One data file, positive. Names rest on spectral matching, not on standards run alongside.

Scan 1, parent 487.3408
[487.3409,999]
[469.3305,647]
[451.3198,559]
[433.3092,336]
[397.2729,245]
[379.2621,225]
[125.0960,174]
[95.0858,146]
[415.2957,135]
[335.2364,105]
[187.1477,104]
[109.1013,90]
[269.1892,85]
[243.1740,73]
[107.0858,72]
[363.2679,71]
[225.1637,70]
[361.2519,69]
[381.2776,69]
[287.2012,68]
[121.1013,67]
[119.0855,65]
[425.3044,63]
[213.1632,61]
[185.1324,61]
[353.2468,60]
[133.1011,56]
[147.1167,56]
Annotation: The ion is C30H47O5+. Estimated probability 1.00. tR 5.8 min.
Peaks: 487.3409 C30H47O5+ precursor; 469.3305 C30H45O4+ (H2O lost); 451.3198 C30H43O3+ (2 H2O lost); 433.3092 C30H41O2+ (3 H2O lost); 425.3044 C28H41O3+ (C2H6O2 lost); 397.2729 C26H37O3+ (C4H10O2 lost); 381.2776 C26H37O2+; 353.2468 C24H33O2+; 287.2012 C19H27O2+; 269.1892 C19H25O+; 243.1740 C17H23O+; 225.1637 C17H21+; 213.1632 C16H21+; 187.1477 C14H19+; 185.1324 C14H17+; 147.1167 C11H15+; 133.1011 C10H13+; 125.0960 C8H13O+; 119.0855 C9H11+; 109.1013 C8H13+; 107.0858 C8H11+; 95.0858 C7H11+

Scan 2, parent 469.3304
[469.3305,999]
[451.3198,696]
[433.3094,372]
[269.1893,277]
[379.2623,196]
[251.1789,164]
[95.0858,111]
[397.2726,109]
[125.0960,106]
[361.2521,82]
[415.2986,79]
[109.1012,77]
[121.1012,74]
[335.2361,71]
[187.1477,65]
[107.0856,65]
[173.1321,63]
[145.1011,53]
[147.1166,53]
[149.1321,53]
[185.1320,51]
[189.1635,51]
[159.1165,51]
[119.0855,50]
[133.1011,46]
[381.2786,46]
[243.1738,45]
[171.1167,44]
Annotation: The ion is C30H45O4+. Possibly formed in the source. Estimated probability 1.00. tR 5.8 min.
Peaks: 469.3305 C30H45O4+ precursor; 451.3198 C30H43O3+ (H2O lost); 433.3094 C30H41O2+ (2 H2O lost); 415.2986 C30H39O+ (3 H2O lost); 397.2726 C26H37O3+ (C4H8O lost); 381.2786 C26H37O2+ (C4H8O2 lost); 379.2623 C26H35O2+ (C4H10O2 lost); 335.2361 C24H31O+; 269.1893 C19H25O+; 251.1789 C19H23+; 243.1738 C17H23O+; 189.1635 C14H21+; 187.1477 C14H19+; 185.1320 C14H17+; 173.1321 C13H17+; 171.1167 C13H15+; 159.1165 C12H15+; 149.1321 C11H17+; 147.1166 C11H15+; 145.1011 C11H13+; 133.1011 C10H13+; 125.0960 C8H13O+; 119.0855 C9H11+; 109.1012 C8H13+; 107.0856 C8H11+; 95.0858 C7H11+

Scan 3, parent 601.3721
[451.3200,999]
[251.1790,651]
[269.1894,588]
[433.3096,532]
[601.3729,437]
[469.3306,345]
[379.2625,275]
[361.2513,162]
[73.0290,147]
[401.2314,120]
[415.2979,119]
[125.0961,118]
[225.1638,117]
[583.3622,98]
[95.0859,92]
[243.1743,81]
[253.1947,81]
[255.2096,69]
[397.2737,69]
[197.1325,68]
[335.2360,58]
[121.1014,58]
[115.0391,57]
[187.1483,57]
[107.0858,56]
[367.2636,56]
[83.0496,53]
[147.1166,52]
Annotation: The ion is C35H53O8+. Estimated probability 0.99. tR 5.8 min.
Peaks: 601.3729 C35H53O8+ precursor; 583.3622 C35H51O7+ (H2O lost); 469.3306 C30H45O4+; 451.3200 C30H43O3+; 433.3096 C30H41O2+; 401.2314 C24H33O5+; 397.2737 C26H37O3+; 379.2625 C26H35O2+; 367.2636 C25H35O2+; 361.2513 C26H33O+; 335.2360 C24H31O+; 269.1894 C19H25O+; 253.1947 C19H25+; 251.1790 C19H23+; 243.1743 C17H23O+; 225.1638 C17H21+; 197.1325 C15H17+; 187.1483 C14H19+; 147.1166 C11H15+; 125.0961 C8H13O+; 115.0391 C5H7O3+; 107.0858 C8H11+; 95.0859 C7H11+; 83.0496 C5H7O+; 73.0290 C3H5O2+

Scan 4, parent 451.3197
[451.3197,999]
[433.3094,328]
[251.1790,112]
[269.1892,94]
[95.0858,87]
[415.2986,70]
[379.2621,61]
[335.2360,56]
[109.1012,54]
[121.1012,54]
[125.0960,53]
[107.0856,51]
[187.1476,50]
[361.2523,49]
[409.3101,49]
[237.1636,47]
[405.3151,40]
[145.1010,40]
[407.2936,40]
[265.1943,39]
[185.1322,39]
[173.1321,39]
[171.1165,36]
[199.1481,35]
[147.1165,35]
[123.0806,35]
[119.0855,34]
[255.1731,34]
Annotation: The ion is C30H43O3+. Estimated probability 0.99. tR 5.8 min.
Peaks: 451.3197 C30H43O3+ precursor; 433.3094 C30H41O2+ (H2O lost); 415.2986 C30H39O+ (2 H2O lost); 409.3101 C28H41O2+ (C2H2O lost); 407.2936 C28H39O2+ (C2H4O lost); 405.3151 C29H41O+ (CH2O2 lost); 379.2621 C26H35O2+ (C4H8O lost); 361.2523 C26H33O+ (C4H10O2 lost); 335.2360 C24H31O+; 269.1892 C19H25O+; 265.1943 C20H25+; 251.1790 C19H23+; 237.1636 C18H21+; 199.1481 C15H19+; 187.1476 C14H19+; 185.1322 C14H17+; 173.1321 C13H17+; 171.1165 C13H15+; 147.1165 C11H15+; 145.1010 C11H13+; 125.0960 C8H13O+; 123.0806 C8H11O+; 119.0855 C9H11+; 109.1012 C8H13+; 107.0856 C8H11+; 95.0858 C7H11+

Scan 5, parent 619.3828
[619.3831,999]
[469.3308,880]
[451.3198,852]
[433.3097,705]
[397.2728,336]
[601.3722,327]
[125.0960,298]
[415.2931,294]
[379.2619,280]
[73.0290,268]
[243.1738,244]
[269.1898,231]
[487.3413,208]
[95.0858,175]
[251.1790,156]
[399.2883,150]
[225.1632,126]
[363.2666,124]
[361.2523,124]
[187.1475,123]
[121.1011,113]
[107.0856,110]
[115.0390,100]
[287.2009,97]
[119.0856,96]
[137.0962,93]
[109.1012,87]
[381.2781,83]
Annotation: [M+H]+ of C35H54O9; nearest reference CC1CC2OC3(OC2C(C)(C)O)C1C1(C)CCC24CC25CCC(OC2OCC(O)C(O)C2O)C(C)(C)C5CC=C4C1(C)C3O, or a close isomer. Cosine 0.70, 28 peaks. tR 5.8 min.
Peaks: 619.3831 C35H55O9+ precursor; 601.3722 C35H53O8+ (H2O lost); 487.3413 C30H47O5+; 469.3308 C30H45O4+; 451.3198 C30H43O3+; 397.2728 C26H37O3+; 379.2619 C26H35O2+; 187.1475 C14H19+; 125.0960 C8H13O+; 119.0856 C9H11+; 109.1012 C8H13+; 107.0856 C8H11+; 95.0858 C7H11+; 73.0290 C3H5O2+

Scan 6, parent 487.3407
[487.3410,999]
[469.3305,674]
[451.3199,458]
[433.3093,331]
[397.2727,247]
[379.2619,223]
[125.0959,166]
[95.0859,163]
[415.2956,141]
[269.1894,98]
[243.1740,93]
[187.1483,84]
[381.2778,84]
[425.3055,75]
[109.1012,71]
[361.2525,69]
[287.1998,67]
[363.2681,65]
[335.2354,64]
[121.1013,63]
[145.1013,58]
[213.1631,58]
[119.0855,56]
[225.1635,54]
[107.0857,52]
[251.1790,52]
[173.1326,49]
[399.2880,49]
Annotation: The ion is C30H47O5+. Class: Steroids and steroid derivatives. Estimated probability 1.00. tR 5.8 min.
Peaks: 487.3410 C30H47O5+ precursor; 469.3305 C30H45O4+ (H2O lost); 451.3199 C30H43O3+ (2 H2O lost); 433.3093 C30H41O2+ (3 H2O lost); 425.3055 C28H41O3+ (C2H6O2 lost); 399.2880 C26H39O3+ (C4H8O2 lost); 397.2727 C26H37O3+ (C4H10O2 lost); 381.2778 C26H37O2+; 287.1998 C19H27O2+; 269.1894 C19H25O+; 251.1790 C19H23+; 243.1740 C17H23O+; 225.1635 C17H21+; 213.1631 C16H21+; 187.1483 C14H19+; 173.1326 C13H17+; 145.1013 C11H13+; 125.0959 C8H13O+; 119.0855 C9H11+; 109.1012 C8H13+; 107.0857 C8H11+; 95.0859 C7H11+

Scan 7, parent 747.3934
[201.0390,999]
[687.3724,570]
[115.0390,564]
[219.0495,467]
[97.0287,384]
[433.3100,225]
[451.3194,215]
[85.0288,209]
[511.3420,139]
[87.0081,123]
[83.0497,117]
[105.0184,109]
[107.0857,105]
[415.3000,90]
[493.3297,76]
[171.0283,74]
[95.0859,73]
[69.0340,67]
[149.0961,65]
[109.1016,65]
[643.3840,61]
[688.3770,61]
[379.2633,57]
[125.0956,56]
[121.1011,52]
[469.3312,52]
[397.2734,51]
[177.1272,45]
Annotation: Likely formula C40H58O13 ([M+H]+, ion C40H59O13+). Estimated probability 0.92. tR 5.8 min.
Peaks: 687.3724 C38H55O11+ (C2H4O2 lost); 643.3840 C37H55O9+; 511.3420 C32H47O5+; 493.3297 C32H45O4+; 469.3312 C30H45O4+; 451.3194 C30H43O3+; 433.3100 C30H41O2+; 415.3000 C30H39O+; 397.2734 C26H37O3+; 379.2633 C26H35O2+; 219.0495 C8H11O7+; 201.0390 C8H9O6+; 177.1272 C12H17O+; 171.0283 C7H7O5+; 149.0961 C10H13O+; 125.0956 C8H13O+; 115.0390 C5H7O3+; 109.1016 C8H13+; 107.0857 C8H11+; 105.0184 C3H5O4+; 97.0287 C5H5O2+; 95.0859 C7H11+; 87.0081 C3H3O3+; 85.0288 C4H5O2+; 83.0497 C5H7O+; 69.0340 C4H5O+

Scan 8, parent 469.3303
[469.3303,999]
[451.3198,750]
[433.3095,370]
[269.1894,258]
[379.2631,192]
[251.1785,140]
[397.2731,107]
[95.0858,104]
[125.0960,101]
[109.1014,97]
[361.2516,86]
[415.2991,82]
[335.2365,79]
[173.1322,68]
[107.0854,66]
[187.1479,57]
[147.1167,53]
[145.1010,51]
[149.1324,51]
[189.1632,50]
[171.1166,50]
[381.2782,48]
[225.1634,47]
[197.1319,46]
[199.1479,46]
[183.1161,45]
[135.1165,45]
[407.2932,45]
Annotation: The ion is C30H45O4+. Class: Steroids and steroid derivatives. Possibly formed in the source. Estimated probability 1.00. tR 5.8 min.
Peaks: 469.3303 C30H45O4+ precursor; 451.3198 C30H43O3+ (H2O lost); 433.3095 C30H41O2+ (2 H2O lost); 415.2991 C30H39O+ (3 H2O lost); 407.2932 C28H39O2+ (C2H6O2 lost); 397.2731 C26H37O3+ (C4H8O lost); 381.2782 C26H37O2+ (C4H8O2 lost); 379.2631 C26H35O2+ (C4H10O2 lost); 335.2365 C24H31O+; 269.1894 C19H25O+; 251.1785 C19H23+; 225.1634 C17H21+; 199.1479 C15H19+; 197.1319 C15H17+; 189.1632 C14H21+; 187.1479 C14H19+; 183.1161 C14H15+; 173.1322 C13H17+; 171.1166 C13H15+; 149.1324 C11H17+; 147.1167 C11H15+; 145.1010 C11H13+; 135.1165 C10H15+; 125.0960 C8H13O+; 109.1014 C8H13+; 107.0854 C8H11+; 95.0858 C7H11+

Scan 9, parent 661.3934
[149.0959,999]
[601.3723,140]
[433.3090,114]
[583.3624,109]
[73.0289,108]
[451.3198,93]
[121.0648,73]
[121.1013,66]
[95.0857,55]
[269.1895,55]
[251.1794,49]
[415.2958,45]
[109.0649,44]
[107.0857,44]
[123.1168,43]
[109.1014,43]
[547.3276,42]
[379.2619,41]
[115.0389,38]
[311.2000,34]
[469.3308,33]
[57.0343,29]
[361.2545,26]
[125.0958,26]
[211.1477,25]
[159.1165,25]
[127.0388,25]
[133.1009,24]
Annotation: Likely formula C37H56O10 ([M+H]+, ion C37H57O10+). Estimated probability 0.96. tR 5.8 min.
Peaks: 601.3723 C35H53O8+ (C2H4O2 lost); 583.3624 C35H51O7+ (C2H6O3 lost); 547.3276 C31H47O8+; 451.3198 C30H43O3+; 433.3090 C30H41O2+; 379.2619 C26H35O2+; 269.1895 C19H25O+; 251.1794 C19H23+; 149.0959 C10H13O+; 123.1168 C9H15+; 121.0648 C8H9O+; 109.1014 C8H13+; 109.0649 C7H9O+; 107.0857 C8H11+; 95.0857 C7H11+; 73.0289 C3H5O2+

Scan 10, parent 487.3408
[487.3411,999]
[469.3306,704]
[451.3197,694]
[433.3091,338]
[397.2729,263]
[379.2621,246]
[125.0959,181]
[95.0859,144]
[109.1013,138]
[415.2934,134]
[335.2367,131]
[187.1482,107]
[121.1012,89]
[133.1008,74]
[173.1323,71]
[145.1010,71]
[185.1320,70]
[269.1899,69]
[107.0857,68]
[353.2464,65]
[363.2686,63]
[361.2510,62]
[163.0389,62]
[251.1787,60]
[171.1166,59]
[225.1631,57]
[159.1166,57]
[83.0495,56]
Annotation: The ion is C30H47O5+. Estimated probability 1.00. tR 5.8 min.
Peaks: 487.3411 C30H47O5+ precursor; 469.3306 C30H45O4+ (H2O lost); 451.3197 C30H43O3+ (2 H2O lost); 433.3091 C30H41O2+ (3 H2O lost); 397.2729 C26H37O3+ (C4H10O2 lost); 353.2464 C24H33O2+; 269.1899 C19H25O+; 251.1787 C19H23+; 225.1631 C17H21+; 187.1482 C14H19+; 185.1320 C14H17+; 173.1323 C13H17+; 171.1166 C13H15+; 163.0389 C9H7O3+; 159.1166 C12H15+; 145.1010 C11H13+; 133.1008 C10H13+; 125.0959 C8H13O+; 109.1013 C8H13+; 107.0857 C8H11+; 95.0859 C7H11+; 83.0495 C5H7O+

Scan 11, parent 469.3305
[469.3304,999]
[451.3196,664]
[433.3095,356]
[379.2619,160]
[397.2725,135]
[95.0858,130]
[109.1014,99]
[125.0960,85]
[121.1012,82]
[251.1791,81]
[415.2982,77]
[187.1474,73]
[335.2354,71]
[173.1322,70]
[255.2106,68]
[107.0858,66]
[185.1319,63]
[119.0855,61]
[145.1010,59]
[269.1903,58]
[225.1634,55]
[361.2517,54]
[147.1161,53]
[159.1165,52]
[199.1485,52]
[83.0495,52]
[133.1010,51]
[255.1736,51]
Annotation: The ion is C30H45O4+. Possibly formed in the source. Estimated probability 1.00. tR 5.9 min.
Peaks: 469.3304 C30H45O4+ precursor; 451.3196 C30H43O3+ (H2O lost); 433.3095 C30H41O2+ (2 H2O lost); 415.2982 C30H39O+ (3 H2O lost); 397.2725 C26H37O3+ (C4H8O lost); 379.2619 C26H35O2+ (C4H10O2 lost); 269.1903 C19H25O+; 255.2106 C19H27+; 255.1736 C18H23O+; 251.1791 C19H23+; 225.1634 C17H21+; 199.1485 C15H19+; 187.1474 C14H19+; 185.1319 C14H17+; 173.1322 C13H17+; 159.1165 C12H15+; 147.1161 C11H15+; 145.1010 C11H13+; 133.1010 C10H13+; 125.0960 C8H13O+; 119.0855 C9H11+; 109.1014 C8H13+; 107.0858 C8H11+; 95.0858 C7H11+; 83.0495 C5H7O+

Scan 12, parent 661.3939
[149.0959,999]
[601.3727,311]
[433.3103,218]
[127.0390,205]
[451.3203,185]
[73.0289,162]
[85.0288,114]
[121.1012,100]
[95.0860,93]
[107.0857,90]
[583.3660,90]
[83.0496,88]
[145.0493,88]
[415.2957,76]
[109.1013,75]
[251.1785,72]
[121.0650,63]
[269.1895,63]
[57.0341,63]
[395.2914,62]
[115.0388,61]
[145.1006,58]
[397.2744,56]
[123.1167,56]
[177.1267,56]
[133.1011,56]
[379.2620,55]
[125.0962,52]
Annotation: Likely formula C37H56O10 ([M+H]+, ion C37H57O10+). Estimated probability 0.94. tR 5.9 min.
Peaks: 601.3727 C35H53O8+ (C2H4O2 lost); 583.3660 C35H51O7+ (C2H6O3 lost); 451.3203 C30H43O3+; 433.3103 C30H41O2+; 397.2744 C26H37O3+; 379.2620 C26H35O2+; 269.1895 C19H25O+; 251.1785 C19H23+; 177.1267 C12H17O+; 149.0959 C10H13O+; 145.1006 C11H13+; 145.0493 C6H9O4+; 133.1011 C10H13+; 127.0390 C6H7O3+; 125.0962 C8H13O+; 123.1167 C9H15+; 121.0650 C8H9O+; 115.0388 C5H7O3+; 109.1013 C8H13+; 107.0857 C8H11+; 95.0860 C7H11+; 85.0288 C4H5O2+; 83.0496 C5H7O+; 73.0289 C3H5O2+; 57.0341 C3H5O+

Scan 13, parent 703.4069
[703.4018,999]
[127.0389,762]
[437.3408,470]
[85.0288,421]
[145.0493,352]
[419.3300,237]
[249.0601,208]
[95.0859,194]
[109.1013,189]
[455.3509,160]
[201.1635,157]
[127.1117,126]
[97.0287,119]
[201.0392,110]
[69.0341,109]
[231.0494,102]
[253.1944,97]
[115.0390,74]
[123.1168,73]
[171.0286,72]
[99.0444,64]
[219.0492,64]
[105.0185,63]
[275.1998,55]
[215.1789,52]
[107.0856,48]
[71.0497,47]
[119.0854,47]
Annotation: The ion is C39H59O11+. Estimated probability 0.93. tR 5.9 min.
Peaks: 703.4018 C39H59O11+ precursor; 455.3509 C30H47O3+; 437.3408 C30H45O2+; 419.3300 C30H43O+; 275.1998 C18H27O2+; 253.1944 C19H25+; 249.0601 C9H13O8+; 231.0494 C9H11O7+; 219.0492 C8H11O7+; 215.1789 C16H23+; 201.1635 C15H21+; 201.0392 C8H9O6+; 171.0286 C7H7O5+; 145.0493 C6H9O4+; 127.1117 C8H15O+; 127.0389 C6H7O3+; 123.1168 C9H15+; 119.0854 C9H11+; 115.0390 C5H7O3+; 109.1013 C8H13+; 107.0856 C8H11+; 105.0185 C3H5O4+; 99.0444 C5H7O2+; 97.0287 C5H5O2+; 95.0859 C7H11+; 85.0288 C4H5O2+; 71.0497 C4H7O+; 69.0341 C4H5O+

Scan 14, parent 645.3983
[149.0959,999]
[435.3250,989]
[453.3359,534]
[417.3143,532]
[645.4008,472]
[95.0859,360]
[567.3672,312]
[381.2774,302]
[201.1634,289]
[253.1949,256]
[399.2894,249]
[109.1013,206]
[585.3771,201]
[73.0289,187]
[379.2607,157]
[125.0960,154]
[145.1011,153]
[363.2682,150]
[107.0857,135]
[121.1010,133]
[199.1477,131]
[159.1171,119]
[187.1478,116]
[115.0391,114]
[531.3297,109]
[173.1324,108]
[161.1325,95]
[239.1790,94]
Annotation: The ion is C37H57O9+. Estimated probability 0.98. tR 5.9 min.
Peaks: 645.4008 C37H57O9+ precursor; 585.3771 C35H53O7+ (C2H4O2 lost); 567.3672 C35H51O6+ (C2H6O3 lost); 531.3297 C31H47O7+; 453.3359 C30H45O3+; 435.3250 C30H43O2+; 417.3143 C30H41O+; 399.2894 C26H39O3+; 381.2774 C26H37O2+; 363.2682 C26H35O+; 253.1949 C19H25+; 239.1790 C18H23+; 201.1634 C15H21+; 199.1477 C15H19+; 187.1478 C14H19+; 173.1324 C13H17+; 161.1325 C12H17+; 159.1171 C12H15+; 149.0959 C10H13O+; 145.1011 C11H13+; 125.0960 C8H13O+; 115.0391 C5H7O3+; 109.1013 C8H13+; 107.0857 C8H11+; 95.0859 C7H11+; 73.0289 C3H5O2+

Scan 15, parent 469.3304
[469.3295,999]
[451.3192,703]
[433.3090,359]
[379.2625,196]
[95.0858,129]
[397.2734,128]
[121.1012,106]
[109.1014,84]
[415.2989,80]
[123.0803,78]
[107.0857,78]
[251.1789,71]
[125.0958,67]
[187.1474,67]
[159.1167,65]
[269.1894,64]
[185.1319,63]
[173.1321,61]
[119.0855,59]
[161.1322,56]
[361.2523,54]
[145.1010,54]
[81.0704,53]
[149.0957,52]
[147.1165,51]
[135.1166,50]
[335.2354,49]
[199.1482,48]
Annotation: The ion is C30H45O4+. Estimated probability 1.00. tR 5.9 min.
Peaks: 469.3295 C30H45O4+ precursor; 451.3192 C30H43O3+ (H2O lost); 433.3090 C30H41O2+ (2 H2O lost); 415.2989 C30H39O+ (3 H2O lost); 397.2734 C26H37O3+ (C4H8O lost); 379.2625 C26H35O2+ (C4H10O2 lost); 269.1894 C19H25O+; 251.1789 C19H23+; 199.1482 C15H19+; 187.1474 C14H19+; 185.1319 C14H17+; 173.1321 C13H17+; 161.1322 C12H17+; 159.1167 C12H15+; 149.0957 C10H13O+; 147.1165 C11H15+; 145.1010 C11H13+; 135.1166 C10H15+; 125.0958 C8H13O+; 123.0803 C8H11O+; 119.0855 C9H11+; 109.1014 C8H13+; 107.0857 C8H11+; 95.0858 C7H11+; 81.0704 C6H9+

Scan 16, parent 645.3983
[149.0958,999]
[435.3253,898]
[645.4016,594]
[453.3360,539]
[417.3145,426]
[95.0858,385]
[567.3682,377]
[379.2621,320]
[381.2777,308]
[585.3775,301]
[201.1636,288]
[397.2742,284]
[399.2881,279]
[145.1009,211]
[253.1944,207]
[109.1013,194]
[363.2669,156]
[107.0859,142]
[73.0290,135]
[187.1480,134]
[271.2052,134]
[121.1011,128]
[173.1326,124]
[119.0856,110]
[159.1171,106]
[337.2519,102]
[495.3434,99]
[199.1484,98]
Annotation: The ion is C37H57O9+. Estimated probability 0.98. tR 5.9 min.
Peaks: 645.4016 C37H57O9+ precursor; 585.3775 C35H53O7+ (C2H4O2 lost); 567.3682 C35H51O6+ (C2H6O3 lost); 453.3360 C30H45O3+; 435.3253 C30H43O2+; 417.3145 C30H41O+; 399.2881 C26H39O3+; 397.2742 C26H37O3+; 381.2777 C26H37O2+; 379.2621 C26H35O2+; 363.2669 C26H35O+; 337.2519 C24H33O+; 271.2052 C19H27O+; 253.1944 C19H25+; 201.1636 C15H21+; 199.1484 C15H19+; 187.1480 C14H19+; 173.1326 C13H17+; 159.1171 C12H15+; 149.0958 C10H13O+; 145.1009 C11H13+; 119.0856 C9H11+; 109.1013 C8H13+; 107.0859 C8H11+; 95.0858 C7H11+; 73.0290 C3H5O2+

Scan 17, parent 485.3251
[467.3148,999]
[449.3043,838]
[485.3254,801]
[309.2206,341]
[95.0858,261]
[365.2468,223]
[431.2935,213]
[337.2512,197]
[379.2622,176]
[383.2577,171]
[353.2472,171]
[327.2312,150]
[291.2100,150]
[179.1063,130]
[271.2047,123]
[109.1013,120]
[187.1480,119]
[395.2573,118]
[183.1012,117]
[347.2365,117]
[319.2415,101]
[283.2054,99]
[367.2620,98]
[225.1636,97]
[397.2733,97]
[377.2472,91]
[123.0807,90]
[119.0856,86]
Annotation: The ion is C30H45O5+. Estimated probability 0.91. tR 5.9 min.
Peaks: 485.3254 C30H45O5+ precursor; 467.3148 C30H43O4+ (H2O lost); 449.3043 C30H41O3+ (2 H2O lost); 431.2935 C30H39O2+ (3 H2O lost); 397.2733 C26H37O3+ (C4H8O2 lost); 395.2573 C26H35O3+ (C4H10O2 lost); 383.2577 C25H35O3+; 379.2622 C26H35O2+; 367.2620 C25H35O2+; 365.2468 C25H33O2+; 353.2472 C24H33O2+; 337.2512 C24H33O+; 327.2312 C22H31O2+; 319.2415 C24H31+; 309.2206 C22H29O+; 291.2100 C22H27+; 283.2054 C20H27O+; 271.2047 C19H27O+; 225.1636 C17H21+; 187.1480 C14H19+; 183.1012 C10H15O3+; 179.1063 C11H15O2+; 123.0807 C8H11O+; 119.0856 C9H11+; 109.1013 C8H13+; 95.0858 C7H11+

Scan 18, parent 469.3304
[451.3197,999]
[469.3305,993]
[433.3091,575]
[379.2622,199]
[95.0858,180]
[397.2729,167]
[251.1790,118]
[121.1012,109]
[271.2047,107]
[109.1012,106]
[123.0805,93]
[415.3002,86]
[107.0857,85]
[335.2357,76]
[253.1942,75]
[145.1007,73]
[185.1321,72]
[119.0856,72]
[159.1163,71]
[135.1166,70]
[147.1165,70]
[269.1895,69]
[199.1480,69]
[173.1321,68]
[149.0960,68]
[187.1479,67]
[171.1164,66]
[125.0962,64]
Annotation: The ion is C30H45O4+. Estimated probability 1.00. tR 5.9 min.
Peaks: 469.3305 C30H45O4+ precursor; 451.3197 C30H43O3+ (H2O lost); 433.3091 C30H41O2+ (2 H2O lost); 415.3002 C30H39O+ (3 H2O lost); 397.2729 C26H37O3+ (C4H8O lost); 379.2622 C26H35O2+ (C4H10O2 lost); 335.2357 C24H31O+; 271.2047 C19H27O+; 269.1895 C19H25O+; 253.1942 C19H25+; 251.1790 C19H23+; 199.1480 C15H19+; 187.1479 C14H19+; 185.1321 C14H17+; 173.1321 C13H17+; 171.1164 C13H15+; 159.1163 C12H15+; 149.0960 C10H13O+; 147.1165 C11H15+; 145.1007 C11H13+; 135.1166 C10H15+; 125.0962 C8H13O+; 123.0805 C8H11O+; 119.0856 C9H11+; 109.1012 C8H13+; 107.0857 C8H11+; 95.0858 C7H11+

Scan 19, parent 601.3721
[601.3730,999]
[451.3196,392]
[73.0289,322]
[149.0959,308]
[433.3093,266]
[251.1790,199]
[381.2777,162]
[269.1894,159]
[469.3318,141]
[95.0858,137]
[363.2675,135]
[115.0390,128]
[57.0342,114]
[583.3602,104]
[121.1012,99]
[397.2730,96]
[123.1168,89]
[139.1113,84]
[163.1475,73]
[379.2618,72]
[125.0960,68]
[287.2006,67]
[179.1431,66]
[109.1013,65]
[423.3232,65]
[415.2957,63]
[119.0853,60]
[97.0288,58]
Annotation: The ion is C35H53O8+. Estimated probability 0.99. tR 5.9 min.
Peaks: 601.3730 C35H53O8+ precursor; 469.3318 C30H45O4+; 451.3196 C30H43O3+; 433.3093 C30H41O2+; 397.2730 C26H37O3+; 381.2777 C26H37O2+; 379.2618 C26H35O2+; 363.2675 C26H35O+; 287.2006 C19H27O2+; 269.1894 C19H25O+; 251.1790 C19H23+; 179.1431 C12H19O+; 163.1475 C12H19+; 149.0959 C10H13O+; 139.1113 C9H15O+; 125.0960 C8H13O+; 123.1168 C9H15+; 119.0853 C9H11+; 115.0390 C5H7O3+; 109.1013 C8H13+; 97.0288 C5H5O2+; 95.0858 C7H11+; 73.0289 C3H5O2+; 57.0342 C3H5O+

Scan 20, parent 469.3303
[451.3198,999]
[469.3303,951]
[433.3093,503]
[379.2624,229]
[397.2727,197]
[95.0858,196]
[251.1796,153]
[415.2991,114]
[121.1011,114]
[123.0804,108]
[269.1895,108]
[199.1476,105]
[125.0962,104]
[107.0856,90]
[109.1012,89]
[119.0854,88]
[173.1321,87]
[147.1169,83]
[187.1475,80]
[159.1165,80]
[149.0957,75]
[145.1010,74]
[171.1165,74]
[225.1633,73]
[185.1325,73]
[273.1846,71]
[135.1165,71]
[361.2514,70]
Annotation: The ion is C30H45O4+. Estimated probability 1.00. tR 5.9 min.
Peaks: 469.3303 C30H45O4+ precursor; 451.3198 C30H43O3+ (H2O lost); 433.3093 C30H41O2+ (2 H2O lost); 415.2991 C30H39O+ (3 H2O lost); 397.2727 C26H37O3+ (C4H8O lost); 379.2624 C26H35O2+ (C4H10O2 lost); 273.1846 C18H25O2+; 269.1895 C19H25O+; 251.1796 C19H23+; 225.1633 C17H21+; 199.1476 C15H19+; 187.1475 C14H19+; 185.1325 C14H17+; 173.1321 C13H17+; 171.1165 C13H15+; 159.1165 C12H15+; 149.0957 C10H13O+; 147.1169 C11H15+; 145.1010 C11H13+; 135.1165 C10H15+; 125.0962 C8H13O+; 123.0804 C8H11O+; 119.0854 C9H11+; 109.1012 C8H13+; 107.0856 C8H11+; 95.0858 C7H11+

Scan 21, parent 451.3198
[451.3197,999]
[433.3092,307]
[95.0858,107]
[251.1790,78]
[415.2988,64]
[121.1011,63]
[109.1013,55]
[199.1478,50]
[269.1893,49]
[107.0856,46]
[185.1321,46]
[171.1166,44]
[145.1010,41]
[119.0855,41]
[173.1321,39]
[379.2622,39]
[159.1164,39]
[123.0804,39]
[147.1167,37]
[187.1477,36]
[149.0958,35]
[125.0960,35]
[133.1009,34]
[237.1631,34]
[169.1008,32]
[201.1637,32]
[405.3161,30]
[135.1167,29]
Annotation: The ion is C30H43O3+. Estimated probability 0.99. tR 6.0 min.
Peaks: 451.3197 C30H43O3+ precursor; 433.3092 C30H41O2+ (H2O lost); 415.2988 C30H39O+ (2 H2O lost); 405.3161 C29H41O+ (CH2O2 lost); 379.2622 C26H35O2+ (C4H8O lost); 269.1893 C19H25O+; 251.1790 C19H23+; 237.1631 C18H21+; 201.1637 C15H21+; 199.1478 C15H19+; 187.1477 C14H19+; 185.1321 C14H17+; 173.1321 C13H17+; 171.1166 C13H15+; 169.1008 C13H13+; 159.1164 C12H15+; 149.0958 C10H13O+; 147.1167 C11H15+; 145.1010 C11H13+; 135.1167 C10H15+; 133.1009 C10H13+; 125.0960 C8H13O+; 123.0804 C8H11O+; 119.0855 C9H11+; 109.1013 C8H13+; 107.0856 C8H11+; 95.0858 C7H11+

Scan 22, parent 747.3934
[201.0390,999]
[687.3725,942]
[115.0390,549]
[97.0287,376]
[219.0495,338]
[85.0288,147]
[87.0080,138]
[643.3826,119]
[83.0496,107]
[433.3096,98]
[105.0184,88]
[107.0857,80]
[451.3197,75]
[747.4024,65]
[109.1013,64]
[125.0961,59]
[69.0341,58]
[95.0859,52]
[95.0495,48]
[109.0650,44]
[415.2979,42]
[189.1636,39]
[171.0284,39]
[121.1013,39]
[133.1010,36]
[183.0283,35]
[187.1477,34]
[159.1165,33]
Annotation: Likely formula C40H58O13 ([M+H]+, ion C40H59O13+). Estimated probability 0.91. tR 6.0 min.
Peaks: 747.4024 C40H59O13+ precursor; 687.3725 C38H55O11+ (C2H4O2 lost); 643.3826 C37H55O9+; 451.3197 C30H43O3+; 433.3096 C30H41O2+; 415.2979 C30H39O+; 219.0495 C8H11O7+; 201.0390 C8H9O6+; 125.0961 C8H13O+; 115.0390 C5H7O3+; 109.1013 C8H13+; 109.0650 C7H9O+; 107.0857 C8H11+; 105.0184 C3H5O4+; 97.0287 C5H5O2+; 95.0859 C7H11+; 95.0495 C6H7O+; 87.0080 C3H3O3+; 85.0288 C4H5O2+; 83.0496 C5H7O+; 69.0341 C4H5O+

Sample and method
Source: Actaea racemosa
Acquired on: Orbitrap Fusion
Material: leaf
Setting: botanical garden, adult live plants
Study: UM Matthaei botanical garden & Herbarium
